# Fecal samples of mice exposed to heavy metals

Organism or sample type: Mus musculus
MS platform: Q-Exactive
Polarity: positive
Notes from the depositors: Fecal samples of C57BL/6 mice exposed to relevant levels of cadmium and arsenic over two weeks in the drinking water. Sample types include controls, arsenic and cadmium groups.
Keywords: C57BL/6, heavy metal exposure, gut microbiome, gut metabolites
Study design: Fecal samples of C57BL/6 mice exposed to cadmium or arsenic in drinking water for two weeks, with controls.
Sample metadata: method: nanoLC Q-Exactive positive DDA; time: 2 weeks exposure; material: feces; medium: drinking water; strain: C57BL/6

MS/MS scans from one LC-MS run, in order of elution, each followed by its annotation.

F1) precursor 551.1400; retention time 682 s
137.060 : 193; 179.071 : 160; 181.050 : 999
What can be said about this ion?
The ion is C25H27O14+.
Annotated peaks: m/z 137.060 C8H9O2+; m/z 179.071 C10H11O3+; m/z 181.050 C9H9O4+

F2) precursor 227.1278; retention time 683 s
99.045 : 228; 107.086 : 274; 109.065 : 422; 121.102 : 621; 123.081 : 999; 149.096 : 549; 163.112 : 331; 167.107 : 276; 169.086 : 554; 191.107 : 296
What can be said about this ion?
The ion is C12H19O4+.
Annotated peaks: m/z 99.045 C5H7O2+; m/z 107.086 C8H11+; m/z 109.065 C7H9O+; m/z 121.102 C9H13+; m/z 123.081 C8H11O+; m/z 149.096 C10H13O+ (C2H6O3 lost); m/z 163.112 C11H15O+ (CH2O2 + H2O lost); m/z 167.107 C10H15O2+ (C2H4O2 lost); m/z 169.086 C9H13O3+ (C3H6O lost); m/z 191.107 C12H15O2+ (2 H2O lost)

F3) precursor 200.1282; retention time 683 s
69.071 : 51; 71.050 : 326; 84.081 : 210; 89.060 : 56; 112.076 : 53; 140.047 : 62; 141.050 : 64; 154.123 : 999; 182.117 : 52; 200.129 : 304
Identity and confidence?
The ion is C10H18NO3+.
Possible structures for C10H17NO3 [M+H]+ (probability): CC(C)CC1=NC(C)(C(C)O)OC1=O (0.15); not listed (0.85)
Annotated peaks: m/z 69.071 C5H9+; m/z 71.050 C4H7O+; m/z 84.081 C5H10N+; m/z 89.060 C4H9O2+; m/z 112.076 C6H10NO+ (C4H8O2 lost); m/z 154.123 C9H16NO+ (CH2O2 lost); m/z 200.129 precursor

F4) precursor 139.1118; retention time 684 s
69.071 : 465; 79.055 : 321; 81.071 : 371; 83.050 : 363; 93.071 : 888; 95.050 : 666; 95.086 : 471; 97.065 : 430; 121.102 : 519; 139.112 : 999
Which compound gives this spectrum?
The ion is C9H15O+.
Annotated peaks: m/z 69.071 C5H9+ (C4H6O lost); m/z 79.055 C6H7+ (C3H8O lost); m/z 81.071 C6H9+ (C3H6O lost); m/z 83.050 C5H7O+ (C4H8 lost); m/z 93.071 C7H9+ (C2H6O lost); m/z 95.050 C6H7O+ (C3H8 lost); m/z 95.086 C7H11+ (C2H4O lost); m/z 97.065 C6H9O+ (C3H6 lost); m/z 121.102 C9H13+ (H2O lost); m/z 139.112 precursor

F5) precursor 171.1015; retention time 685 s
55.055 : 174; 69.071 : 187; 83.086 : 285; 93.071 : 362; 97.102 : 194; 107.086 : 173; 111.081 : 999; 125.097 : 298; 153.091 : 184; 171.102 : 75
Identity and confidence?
Level 3: related to the [M+H]+ ion of 6-[(2Z)-pent-2-en-1-yl]oxan-2-one, CCC=CCC1CCCC(=O)O1, with +O -CH2 (+1.9793 Da). Formula C9H14O3, [M+H]+. The formula is firmer than the structure.
Annotated peaks: m/z 55.055 C4H7+; m/z 69.071 C5H9+; m/z 83.086 C6H11+ (C3H4O3 lost); m/z 93.071 C7H9+ (C2H6O3 lost); m/z 97.102 C7H13+ (C2H2O3 lost); m/z 107.086 C8H11+ (CH2O2 + H2O lost); m/z 111.081 C7H11O+ (C2H4O2 lost); m/z 125.097 C8H13O+ (CH2O2 lost); m/z 153.091 C9H13O2+ (H2O lost); m/z 171.102 precursor

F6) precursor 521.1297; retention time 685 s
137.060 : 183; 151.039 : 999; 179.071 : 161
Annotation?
Ion formula probably C24H25O13+.
Annotated peaks: m/z 137.060 C8H9O2+; m/z 151.039 C8H7O3+; m/z 179.071 C10H11O3+

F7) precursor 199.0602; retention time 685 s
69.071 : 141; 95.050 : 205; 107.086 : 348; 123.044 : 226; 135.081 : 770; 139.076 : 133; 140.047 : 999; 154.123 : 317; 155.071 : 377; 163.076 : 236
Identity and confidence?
Ion C9H11O5+, likely [M+H]+ of C9H10O5; structure open.
Annotated peaks: m/z 69.071 C5H9+; m/z 95.050 C6H7O+; m/z 123.044 C7H7O2+ (C2H4O3 lost); m/z 140.047 C7H8O3+•; m/z 155.071 C8H11O3+ (CO2 lost)

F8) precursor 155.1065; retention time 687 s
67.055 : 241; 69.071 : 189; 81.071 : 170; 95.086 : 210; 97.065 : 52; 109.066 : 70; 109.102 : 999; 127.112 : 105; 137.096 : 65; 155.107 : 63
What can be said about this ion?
Ion C9H15O2+, likely [M+H]+ of C9H14O2; structure open.
Possible structures for C9H14O2 [M+H]+ (probability): 5-pent-1-enyloxolan-2-one, CCCC=CC1CCC(=O)O1 (0.11); not listed (0.89)
Annotated peaks: m/z 67.055 C5H7+ (C4H8O2 lost); m/z 69.071 C5H9+ (C4H6O2 lost); m/z 81.071 C6H9+ (C3H6O2 lost); m/z 95.086 C7H11+ (C2H4O2 lost); m/z 97.065 C6H9O+ (C3H6O lost); m/z 109.066 C7H9O+ (C2H6O lost); m/z 109.102 C8H13+ (CH2O2 lost); m/z 127.112 C8H15O+ (CO lost); m/z 137.096 C9H13O+ (H2O lost); m/z 155.107 precursor

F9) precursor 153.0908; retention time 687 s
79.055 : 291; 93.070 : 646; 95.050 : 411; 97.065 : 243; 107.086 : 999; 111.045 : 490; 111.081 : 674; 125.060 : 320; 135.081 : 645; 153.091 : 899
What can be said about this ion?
The ion is C9H13O2+.
Annotated peaks: m/z 79.055 C6H7+ (C3H6O2 lost); m/z 93.070 C7H9+ (C2H4O2 lost); m/z 95.050 C6H7O+ (C3H6O lost); m/z 97.065 C6H9O+ (C3H4O lost); m/z 107.086 C8H11+ (CH2O2 lost); m/z 111.045 C6H7O2+ (C3H6 lost); m/z 111.081 C7H11O+ (C2H2O lost); m/z 125.060 C7H9O2+ (C2H4 lost); m/z 135.081 C9H11O+ (H2O lost); m/z 153.091 precursor

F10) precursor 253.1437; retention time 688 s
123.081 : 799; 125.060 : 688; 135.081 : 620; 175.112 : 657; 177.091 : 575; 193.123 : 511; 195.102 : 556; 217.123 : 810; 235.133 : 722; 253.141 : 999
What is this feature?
No confident match or formula.

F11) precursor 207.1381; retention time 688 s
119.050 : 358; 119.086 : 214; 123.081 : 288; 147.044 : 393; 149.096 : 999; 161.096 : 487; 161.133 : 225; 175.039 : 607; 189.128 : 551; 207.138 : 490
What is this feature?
The ion is C13H19O2+.
Annotated peaks: m/z 119.050 C8H7O+ (C5H12O lost); m/z 119.086 C9H11+ (C4H8O2 lost); m/z 123.081 C8H11O+ (C5H8O lost); m/z 149.096 C10H13O+ (C3H6O lost); m/z 161.096 C11H13O+ (C2H6O lost); m/z 161.133 C12H17+ (CH2O2 lost); m/z 189.128 C13H17O+ (H2O lost); m/z 207.138 precursor

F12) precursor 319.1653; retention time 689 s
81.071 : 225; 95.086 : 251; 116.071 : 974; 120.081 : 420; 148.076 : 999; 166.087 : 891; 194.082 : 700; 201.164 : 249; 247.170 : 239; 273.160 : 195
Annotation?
Ion C17H23N2O4+, likely [M+H]+ of C17H22N2O4; structure open. Class: Carboxylic acids and derivatives.
Annotated peaks: m/z 81.071 C6H9+; m/z 95.086 C7H11+; m/z 116.071 C5H10NO2+; m/z 120.081 C8H10N+; m/z 148.076 C9H10NO+; m/z 166.087 C9H12NO2+; m/z 194.082 C10H12NO3+; m/z 201.164 C15H21+; m/z 247.170 C16H23O2+ (CN2O2 lost); m/z 273.160 C16H21N2O2+ (CH2O2 lost)

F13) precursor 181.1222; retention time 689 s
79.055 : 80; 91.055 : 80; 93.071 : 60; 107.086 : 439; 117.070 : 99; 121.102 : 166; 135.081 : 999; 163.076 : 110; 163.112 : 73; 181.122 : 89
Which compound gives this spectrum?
The ion is C11H17O2+.
Annotated peaks: m/z 79.055 C6H7+; m/z 91.055 C7H7+ (C4H10O2 lost); m/z 93.071 C7H9+ (C4H8O2 lost); m/z 107.086 C8H11+ (C3H6O2 lost); m/z 117.070 C9H9+ (C2H8O2 lost); m/z 121.102 C9H13+ (C2H4O2 lost); m/z 135.081 C9H11O+ (C2H6O lost); m/z 163.112 C11H15O+ (H2O lost); m/z 181.122 precursor

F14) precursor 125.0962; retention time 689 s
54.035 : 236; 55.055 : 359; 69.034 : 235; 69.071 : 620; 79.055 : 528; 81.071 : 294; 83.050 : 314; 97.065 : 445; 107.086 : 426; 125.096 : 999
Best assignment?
The ion is C8H13O+.
Annotated peaks: m/z 55.055 C4H7+ (C4H6O lost); m/z 69.034 C4H5O+ (C4H8 lost); m/z 69.071 C5H9+ (C3H4O lost); m/z 79.055 C6H7+ (C2H6O lost); m/z 81.071 C6H9+ (C2H4O lost); m/z 83.050 C5H7O+ (C3H6 lost); m/z 97.065 C6H9O+ (C2H4 lost); m/z 107.086 C8H11+ (H2O lost); m/z 125.096 precursor

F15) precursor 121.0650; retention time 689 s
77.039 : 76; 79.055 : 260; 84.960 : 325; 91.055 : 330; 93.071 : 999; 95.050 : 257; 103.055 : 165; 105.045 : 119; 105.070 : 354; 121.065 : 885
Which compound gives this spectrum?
The ion is C8H9O+.
Annotated peaks: m/z 77.039 C6H5+ (C2H4O lost); m/z 79.055 C6H7+ (C2H2O lost); m/z 91.055 C7H7+ (CH2O lost); m/z 93.071 C7H9+ (CO lost); m/z 95.050 C6H7O+ (C2H2 lost); m/z 103.055 C8H7+ (H2O lost); m/z 121.065 precursor

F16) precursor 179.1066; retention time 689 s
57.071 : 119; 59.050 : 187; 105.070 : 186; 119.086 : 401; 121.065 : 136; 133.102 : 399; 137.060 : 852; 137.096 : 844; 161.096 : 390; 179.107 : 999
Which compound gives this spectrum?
The ion is C11H15O2+.
Annotated peaks: m/z 57.071 C4H9+; m/z 59.050 C3H7O+; m/z 105.070 C8H9+ (C3H6O2 lost); m/z 119.086 C9H11+ (C2H4O2 lost); m/z 121.065 C8H9O+ (C3H6O lost); m/z 133.102 C10H13+ (CH2O2 lost); m/z 137.060 C8H9O2+ (C3H6 lost); m/z 137.096 C9H13O+ (C2H2O lost); m/z 161.096 C11H13O+ (H2O lost); m/z 179.107 precursor

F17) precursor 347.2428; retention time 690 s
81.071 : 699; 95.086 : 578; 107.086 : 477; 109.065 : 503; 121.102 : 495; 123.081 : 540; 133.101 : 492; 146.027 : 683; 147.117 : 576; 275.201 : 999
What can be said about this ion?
Ion C18H35O6+, likely [M+H]+ of C18H34O6; structure open. Class: Fatty Acyls.
Annotated peaks: m/z 81.071 C6H9+; m/z 95.086 C7H11+; m/z 107.086 C8H11+; m/z 109.065 C7H9O+; m/z 121.102 C9H13+; m/z 123.081 C8H11O+; m/z 133.101 C10H13+; m/z 147.117 C11H15+; m/z 275.201 C18H27O2+ (H8O4 lost)

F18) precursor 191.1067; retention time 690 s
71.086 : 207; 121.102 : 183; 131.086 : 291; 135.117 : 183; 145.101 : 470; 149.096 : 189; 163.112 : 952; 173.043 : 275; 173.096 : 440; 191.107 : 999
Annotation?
The ion is C12H15O2+.
Annotated peaks: m/z 71.086 C5H11+; m/z 121.102 C9H13+ (C3H2O2 lost); m/z 131.086 C10H11+ (C2H4O2 lost); m/z 135.117 C10H15+ (C2O2 lost); m/z 145.101 C11H13+ (CH2O2 lost); m/z 149.096 C10H13O+ (C2H2O lost); m/z 163.112 C11H15O+ (CO lost); m/z 173.096 C12H13O+ (H2O lost); m/z 191.107 precursor

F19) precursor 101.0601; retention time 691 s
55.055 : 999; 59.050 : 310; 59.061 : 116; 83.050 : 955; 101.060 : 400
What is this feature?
Ion C5H9O2+, likely [M+H]+ of C5H8O2; structure open. Class: Lactones.
Possible structures for C5H8O2 [M+H]+ (probability): 5-valerolactone, O=C1CCCCO1 (0.47); pent-2-enoic acid, CCC=CC(=O)O (0.09); 4-ethyloxetan-2-one, CCC1CC(=O)O1 (0.05); not listed (0.39)
Annotated peaks: m/z 55.055 C4H7+ (CH2O2 lost); m/z 59.050 C3H7O+ (C2H2O lost); m/z 83.050 C5H7O+ (H2O lost); m/z 101.060 precursor

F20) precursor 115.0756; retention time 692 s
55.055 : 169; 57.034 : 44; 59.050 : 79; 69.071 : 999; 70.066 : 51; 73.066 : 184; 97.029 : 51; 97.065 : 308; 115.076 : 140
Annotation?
The ion is C6H11O2+. Class: Lactones.
Annotated peaks: m/z 55.055 C4H7+ (C2H4O2 lost); m/z 57.034 C3H5O+ (C3H6O lost); m/z 59.050 C3H7O+ (C3H4O lost); m/z 69.071 C5H9+ (CH2O2 lost); m/z 73.066 C4H9O+ (C2H2O lost); m/z 97.065 C6H9O+ (H2O lost); m/z 115.076 precursor

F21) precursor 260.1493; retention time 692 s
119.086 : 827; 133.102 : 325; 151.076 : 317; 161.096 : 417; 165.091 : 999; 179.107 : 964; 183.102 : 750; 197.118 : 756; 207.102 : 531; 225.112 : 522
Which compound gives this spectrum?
The ion is C12H22NO5+.
Annotated peaks: m/z 119.086 C9H11+; m/z 133.102 C10H13+; m/z 151.076 C9H11O2+; m/z 161.096 C11H13O+ (CH9NO4 lost); m/z 165.091 C10H13O2+ (C2H9NO3 lost); m/z 179.107 C11H15O2+ (CH7NO3 lost); m/z 183.102 C10H15O3+ (C2H7NO2 lost); m/z 197.118 C11H17O3+ (CH5NO2 lost); m/z 207.102 C12H15O3+ (2 H2O + NH3 lost); m/z 225.112 C12H17O4+ (H2O + NH3 lost)

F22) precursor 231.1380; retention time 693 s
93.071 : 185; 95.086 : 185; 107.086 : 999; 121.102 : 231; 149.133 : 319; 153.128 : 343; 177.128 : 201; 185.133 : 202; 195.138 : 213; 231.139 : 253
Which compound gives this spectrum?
The ion is C15H19O2+.
Annotated peaks: m/z 93.071 C7H9+; m/z 95.086 C7H11+; m/z 107.086 C8H11+; m/z 121.102 C9H13+; m/z 149.133 C11H17+ (C4H2O2 lost); m/z 177.128 C12H17O+ (C3H2O lost); m/z 185.133 C14H17+ (CH2O2 lost); m/z 231.139 precursor

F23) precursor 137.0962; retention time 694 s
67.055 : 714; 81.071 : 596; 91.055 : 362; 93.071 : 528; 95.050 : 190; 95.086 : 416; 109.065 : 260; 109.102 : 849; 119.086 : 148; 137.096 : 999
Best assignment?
The ion is C9H13O+.
Annotated peaks: m/z 67.055 C5H7+ (C4H6O lost); m/z 81.071 C6H9+ (C3H4O lost); m/z 91.055 C7H7+ (C2H6O lost); m/z 93.071 C7H9+ (C2H4O lost); m/z 95.050 C6H7O+ (C3H6 lost); m/z 95.086 C7H11+ (C2H2O lost); m/z 109.065 C7H9O+ (C2H4 lost); m/z 109.102 C8H13+ (CO lost); m/z 119.086 C9H11+ (H2O lost); m/z 137.096 precursor

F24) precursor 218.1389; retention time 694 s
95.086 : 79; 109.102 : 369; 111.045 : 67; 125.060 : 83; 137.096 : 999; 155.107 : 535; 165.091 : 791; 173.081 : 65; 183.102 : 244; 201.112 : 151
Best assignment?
The ion is C10H20NO4+.
Annotated peaks: m/z 95.086 C7H11+; m/z 109.102 C8H13+; m/z 111.045 C6H7O2+; m/z 125.060 C7H9O2+ (C3H11NO2 lost); m/z 137.096 C9H13O+ (CH7NO3 lost); m/z 155.107 C9H15O2+ (CH5NO2 lost); m/z 165.091 C10H13O2+ (2 H2O + NH3 lost); m/z 173.081 C8H13O4+ (C2H7N lost); m/z 183.102 C10H15O3+ (H2O + NH3 lost); m/z 201.112 C10H17O4+ (NH3 lost)

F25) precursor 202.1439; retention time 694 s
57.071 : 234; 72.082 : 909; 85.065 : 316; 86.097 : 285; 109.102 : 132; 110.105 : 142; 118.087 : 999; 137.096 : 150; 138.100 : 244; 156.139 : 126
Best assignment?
Ion C10H20NO3+, likely [M+H]+ of C10H19NO3; structure open. Class: Carboxylic acids and derivatives.
Annotated peaks: m/z 57.071 C4H9+; m/z 72.082 C4H10N+; m/z 85.065 C5H9O+; m/z 86.097 C5H12N+; m/z 109.102 C8H13+ (C2H7NO3 lost); m/z 118.087 C5H12NO2+ (C5H8O lost); m/z 137.096 C9H13O+ (CH7NO2 lost); m/z 156.139 C9H18NO+ (CH2O2 lost)

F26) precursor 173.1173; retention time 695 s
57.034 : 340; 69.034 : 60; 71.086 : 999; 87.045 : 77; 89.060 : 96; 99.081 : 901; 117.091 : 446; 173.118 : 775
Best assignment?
The ion is C9H17O3+. May be an in-source fragment.
Annotated peaks: m/z 57.034 C3H5O+; m/z 69.034 C4H5O+; m/z 71.086 C5H11+; m/z 87.045 C4H7O2+ (C5H10O lost); m/z 89.060 C4H9O2+ (C5H8O lost); m/z 99.081 C6H11O+ (C3H6O2 lost); m/z 117.091 C6H13O2+ (C3H4O lost); m/z 173.118 precursor

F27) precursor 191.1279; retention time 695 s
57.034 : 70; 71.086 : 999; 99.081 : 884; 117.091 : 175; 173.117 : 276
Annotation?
Ion C9H19O4+, likely [M+H]+ of C9H18O4; structure open.
Possible structures for C9H18O4 [M+H]+ (probability): [(2R)-2,3-dihydroxypropyl] hexanoate, CCCCCC(=O)OCC(O)CO (0.49); not listed (0.51)
Annotated peaks: m/z 57.034 C3H5O+; m/z 71.086 C5H11+; m/z 99.081 C6H11O+ (C3H8O3 lost); m/z 117.091 C6H13O2+ (C3H6O2 lost); m/z 173.117 C9H17O3+ (H2O lost)

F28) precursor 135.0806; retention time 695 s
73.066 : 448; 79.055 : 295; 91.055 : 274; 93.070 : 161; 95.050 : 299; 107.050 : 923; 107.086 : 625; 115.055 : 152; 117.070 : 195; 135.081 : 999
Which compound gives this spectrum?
The ion is C9H11O+.
Annotated peaks: m/z 79.055 C6H7+ (C3H4O lost); m/z 91.055 C7H7+ (C2H4O lost); m/z 93.070 C7H9+ (C2H2O lost); m/z 95.050 C6H7O+ (C3H4 lost); m/z 107.050 C7H7O+ (C2H4 lost); m/z 107.086 C8H11+ (CO lost); m/z 117.070 C9H9+ (H2O lost); m/z 135.081 precursor

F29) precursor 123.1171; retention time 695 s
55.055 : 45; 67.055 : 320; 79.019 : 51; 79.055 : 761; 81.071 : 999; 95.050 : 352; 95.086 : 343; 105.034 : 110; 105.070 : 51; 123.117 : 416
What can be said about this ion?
The ion is C9H15+.
Annotated peaks: m/z 55.055 C4H7+ (C5H8 lost); m/z 67.055 C5H7+ (C4H8 lost); m/z 79.055 C6H7+ (C3H8 lost); m/z 81.071 C6H9+ (C3H6 lost); m/z 95.086 C7H11+ (C2H4 lost); m/z 123.117 precursor

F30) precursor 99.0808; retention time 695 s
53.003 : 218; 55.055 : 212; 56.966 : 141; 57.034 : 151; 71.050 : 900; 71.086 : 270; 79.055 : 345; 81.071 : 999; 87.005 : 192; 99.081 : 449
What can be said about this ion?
The ion is C6H11O+. Class: Organooxygen compounds.
Annotated peaks: m/z 55.055 C4H7+ (C2H4O lost); m/z 57.034 C3H5O+ (C3H6 lost); m/z 71.050 C4H7O+ (C2H4 lost); m/z 71.086 C5H11+ (CO lost); m/z 81.071 C6H9+ (H2O lost); m/z 99.081 precursor
